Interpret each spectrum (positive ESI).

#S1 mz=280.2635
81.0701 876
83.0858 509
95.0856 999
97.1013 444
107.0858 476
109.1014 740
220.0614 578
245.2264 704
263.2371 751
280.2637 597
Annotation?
The ion is C18H34NO+. Estimated probability 0.99. RT = 10.4 min.
Assigned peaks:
  280.2637: C18H34NO+ (precursor)
  263.2371: C18H31O+
  245.2264: C18H29+
  109.1014: C8H13+
  107.0858: C8H11+
  97.1013: C7H13+
  95.0856: C7H11+
  83.0858: C6H11+
  81.0701: C6H9+

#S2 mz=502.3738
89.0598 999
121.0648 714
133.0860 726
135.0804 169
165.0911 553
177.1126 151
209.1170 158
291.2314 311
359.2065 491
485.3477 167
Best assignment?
The ion is C27H52NO7+. Likely class: Benzene and substituted derivatives. Estimated probability 1.00. RT = 10.8 min.
Assigned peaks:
  485.3477: C27H49O7+
  359.2065: C18H31O7+
  209.1170: C12H17O3+
  165.0911: C10H13O2+
  135.0804: C9H11O+
  121.0648: C8H9O+

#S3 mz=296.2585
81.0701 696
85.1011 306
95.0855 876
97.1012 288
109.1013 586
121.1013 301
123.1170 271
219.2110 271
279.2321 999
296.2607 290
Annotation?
The ion is C18H34NO2+. Estimated probability 1.00. RT = 10.2 min.
Assigned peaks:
  296.2607: C18H34NO2+ (precursor)
  279.2321: C18H31O2+
  219.2110: C16H27+
  123.1170: C9H15+
  121.1013: C9H13+
  109.1013: C8H13+
  97.1012: C7H13+
  95.0855: C7H11+
  85.1011: C6H13+
  81.0701: C6H9+

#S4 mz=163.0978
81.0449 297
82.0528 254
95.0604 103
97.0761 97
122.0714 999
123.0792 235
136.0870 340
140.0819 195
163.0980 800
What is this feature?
The ion is C8H11N4+. Estimated probability 1.00. RT = 11.0 min.
Assigned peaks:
  163.0980: C8H11N4+ (precursor)
  136.0870: C7H10N3+
  123.0792: C6H9N3+•
  122.0714: C6H8N3+
  97.0761: C5H9N2+
  95.0604: C5H7N2+
  81.0449: C4H5N2+

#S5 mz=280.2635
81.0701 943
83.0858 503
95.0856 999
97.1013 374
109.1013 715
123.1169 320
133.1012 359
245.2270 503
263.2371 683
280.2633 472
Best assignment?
The ion is C18H34NO+. Estimated probability 0.99. RT = 10.9 min.
Assigned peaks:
  280.2633: C18H34NO+ (precursor)
  263.2371: C18H31O+
  245.2270: C18H29+
  133.1012: C10H13+
  123.1169: C9H15+
  109.1013: C8H13+
  97.1013: C7H13+
  95.0856: C7H11+
  83.0858: C6H11+
  81.0701: C6H9+

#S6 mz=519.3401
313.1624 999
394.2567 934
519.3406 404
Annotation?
Unknown. RT = 10.6 min

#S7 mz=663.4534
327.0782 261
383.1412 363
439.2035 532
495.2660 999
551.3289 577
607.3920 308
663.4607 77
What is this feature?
[M+H]+, C42H63O4P, CC(C)(C)c1ccc(OP(=O)(Oc2ccc(C(C)(C)C)cc2C(C)(C)C)Oc2ccc(C(C)(C)C)cc2C(C)(C)C)c(C(C)(C)C)c1, Tris(2,4-di-tert-butylphenyl)phosphate [level 2]. Belongs to Organic phosphoric acids and derivatives. RT = 11.0 min.
Assigned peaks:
  663.4607: C42H64O4P+ (precursor)
  607.3920: C38H56O4P+
  551.3289: C34H48O4P+
  495.2660: C30H40O4P+
  439.2035: C26H32O4P+
  383.1412: C22H24O4P+

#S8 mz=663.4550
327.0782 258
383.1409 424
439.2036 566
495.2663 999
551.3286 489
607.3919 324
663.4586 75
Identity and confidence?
Neutral formula C42H63O4P ([M+H]+); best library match Tris(2,4-di-tert-butylphenyl)phosphate, SMILES CC(C)(C)c1ccc(OP(=O)(Oc2ccc(C(C)(C)C)cc2C(C)(C)C)Oc2ccc(C(C)(C)C)cc2C(C)(C)C)c(C(C)(C)C)c1. Class: Organic phosphoric acids and derivatives. RT = 10.9 min.
Assigned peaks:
  663.4586: C42H64O4P+ (precursor)
  607.3919: C38H56O4P+
  551.3286: C34H48O4P+
  495.2663: C30H40O4P+
  439.2036: C26H32O4P+
  383.1409: C22H24O4P+

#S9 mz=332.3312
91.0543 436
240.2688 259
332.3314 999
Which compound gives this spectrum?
Benzyl-dimethyl-tetradecylammonium, CCCCCCCCCCCCCC[N+](C)(C)Cc1ccccc1 or a close isomer (C23H42N, [M]+). Likely class: Benzene and substituted derivatives. Estimated probability 0.99. RT = 10.6 min.
Possible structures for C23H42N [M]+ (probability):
  Benzyl-dimethyl-tetradecylammonium, CCCCCCCCCCCCCC[N+](C)(C)Cc1ccccc1, p=0.99
  none of these, p=0.01
Assigned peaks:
  332.3314: C23H42N+ (precursor)
  240.2688: C16H34N+
  91.0543: C7H7+

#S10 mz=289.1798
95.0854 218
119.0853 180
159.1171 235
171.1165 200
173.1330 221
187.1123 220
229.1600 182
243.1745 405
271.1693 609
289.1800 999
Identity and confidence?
The ion is C18H25O3+. Estimated probability 0.98. RT = 9.9 min.
Possible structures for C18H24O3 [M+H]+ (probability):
  CC1(C)C2CCC3CCCC4C(C=O)C(C(=O)O)=C(C2)C341, p=0.04
  Hynapene B, CC1=C(C=CC=CC(=O)O)C2C(C)CC(C)CC2CC1=O, p=0.04
  CC1CCC2C3=C1C(=O)OC3C1(C)CC(=O)CC1CC2C, p=0.03
  none of these, p=0.89
Assigned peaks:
  289.1800: C18H25O3+ (precursor)
  271.1693: C18H23O2+
  243.1745: C17H23O+
  187.1123: C13H15O+
  173.1330: C13H17+
  171.1165: C13H15+
  159.1171: C12H15+
  119.0853: C9H11+
  95.0854: C7H11+

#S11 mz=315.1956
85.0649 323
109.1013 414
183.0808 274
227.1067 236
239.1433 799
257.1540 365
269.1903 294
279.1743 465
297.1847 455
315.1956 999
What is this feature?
The ion is C20H27O3+. Estimated probability 1.00. RT = 10.1 min.
Assigned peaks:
  315.1956: C20H27O3+ (precursor)
  297.1847: C20H25O2+
  279.1743: C20H23O+
  269.1903: C19H25O+
  257.1540: C17H21O2+
  239.1433: C17H19O+
  227.1067: C15H15O2+
  183.0808: C13H11O+
  109.1013: C8H13+
  85.0649: C5H9O+

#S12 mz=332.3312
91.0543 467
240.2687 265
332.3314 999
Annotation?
The ion is C23H42N+. Likely class: Benzene and substituted derivatives. Estimated probability 1.00. RT = 10.8 min.
Assigned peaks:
  332.3314: C23H42N+ (precursor)
  240.2687: C16H34N+
  91.0543: C7H7+

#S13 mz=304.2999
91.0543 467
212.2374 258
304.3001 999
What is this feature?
The ion is C21H38N+. Likely class: Benzene and substituted derivatives. Estimated probability 1.00. RT = 10.3 min.
Assigned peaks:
  304.3001: C21H38N+ (precursor)
  212.2374: C14H30N+
  91.0543: C7H7+

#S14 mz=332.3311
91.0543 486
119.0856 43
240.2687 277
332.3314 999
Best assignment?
The ion is C23H42N+. Likely class: Benzene and substituted derivatives. Estimated probability 1.00. RT = 10.5 min.
Assigned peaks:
  332.3314: C23H42N+ (precursor)
  240.2687: C16H34N+
  119.0856: C9H11+
  91.0543: C7H7+

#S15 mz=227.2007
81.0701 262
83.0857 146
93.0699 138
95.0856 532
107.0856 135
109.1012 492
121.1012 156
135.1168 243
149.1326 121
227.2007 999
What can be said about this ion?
C14H27O2+; most likely C14H26O2 as [M+H]+. No structure assigned. Estimated probability 0.90. RT = 10.0 min.
Possible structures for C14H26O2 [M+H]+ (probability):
  14-hydroxytetradec-9-en-2-one, CC(=O)CCCCCCC=CCCCCO, p=0.26
  none of these, p=0.74
Assigned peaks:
  227.2007: C14H27O2+ (precursor)
  149.1326: C11H17+
  121.1012: C9H13+
  109.1012: C8H13+
  107.0856: C8H11+
  95.0856: C7H11+
  93.0699: C7H9+
  83.0857: C6H11+
  81.0701: C6H9+

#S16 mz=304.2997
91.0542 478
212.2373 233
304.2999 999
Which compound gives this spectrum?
C21H38N+; most likely C21H38N as [M]+. No structure assigned. Likely class: Benzene and substituted derivatives. Estimated probability 0.84. RT = 10.5 min.
Possible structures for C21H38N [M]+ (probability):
  Benzododecinium, CCCCCCCCCCCC[N+](C)(C)Cc1ccccc1, p=0.30
  benzyl-dodecan-2-yl-dimethylazanium, CCCCCCCCCCC(C)[N+](C)(C)Cc1ccccc1, p=0.05
  none of these, p=0.65
Assigned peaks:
  304.2999: C21H38N+ (precursor)
  212.2373: C14H30N+
  91.0542: C7H7+

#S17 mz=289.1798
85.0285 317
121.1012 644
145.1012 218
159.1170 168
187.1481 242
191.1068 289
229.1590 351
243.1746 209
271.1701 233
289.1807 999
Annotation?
The ion is C18H25O3+. Estimated probability 1.00. RT = 10.2 min.
Assigned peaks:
  289.1807: C18H25O3+ (precursor)
  271.1701: C18H23O2+
  243.1746: C17H23O+
  229.1590: C16H21O+
  191.1068: C12H15O2+
  187.1481: C14H19+
  159.1170: C12H15+
  145.1012: C11H13+
  121.1012: C9H13+
  85.0285: C4H5O2+

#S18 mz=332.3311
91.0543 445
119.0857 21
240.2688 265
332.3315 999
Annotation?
The ion is C23H42N+. Likely class: Benzene and substituted derivatives. Estimated probability 1.00. RT = 10.9 min.
Assigned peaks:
  332.3315: C23H42N+ (precursor)
  240.2688: C16H34N+
  119.0857: C9H11+
  91.0543: C7H7+

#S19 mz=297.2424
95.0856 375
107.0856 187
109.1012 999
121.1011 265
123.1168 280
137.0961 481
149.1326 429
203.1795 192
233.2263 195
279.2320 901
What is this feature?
C18H33O3+; most likely C18H32O3 as [M+H]+. No structure assigned. Estimated probability 0.76. RT = 10.3 min.
Assigned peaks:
  279.2320: C18H31O2+
  233.2263: C17H29+
  203.1795: C15H23+
  149.1326: C11H17+
  137.0961: C9H13O+
  123.1168: C9H15+
  121.1011: C9H13+
  109.1012: C8H13+
  107.0856: C8H11+
  95.0856: C7H11+

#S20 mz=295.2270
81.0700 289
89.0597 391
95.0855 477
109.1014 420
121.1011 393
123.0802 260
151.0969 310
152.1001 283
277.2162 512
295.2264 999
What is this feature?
The ion is C18H31O3+. Estimated probability 1.00. RT = 10.0 min.
Assigned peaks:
  295.2264: C18H31O3+ (precursor)
  277.2162: C18H29O2+
  123.0802: C8H11O+
  121.1011: C9H13+
  109.1014: C8H13+
  95.0855: C7H11+
  81.0700: C6H9+

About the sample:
Source given for the study: environmental samples
Mass spectrometer: Q Exactive
Extract: solid phase extraction (PPL), methanol
Method: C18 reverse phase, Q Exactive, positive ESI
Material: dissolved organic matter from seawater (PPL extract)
Project: Lab ETNP 2017 and 2018
Tags: DOM, marine metabolomes
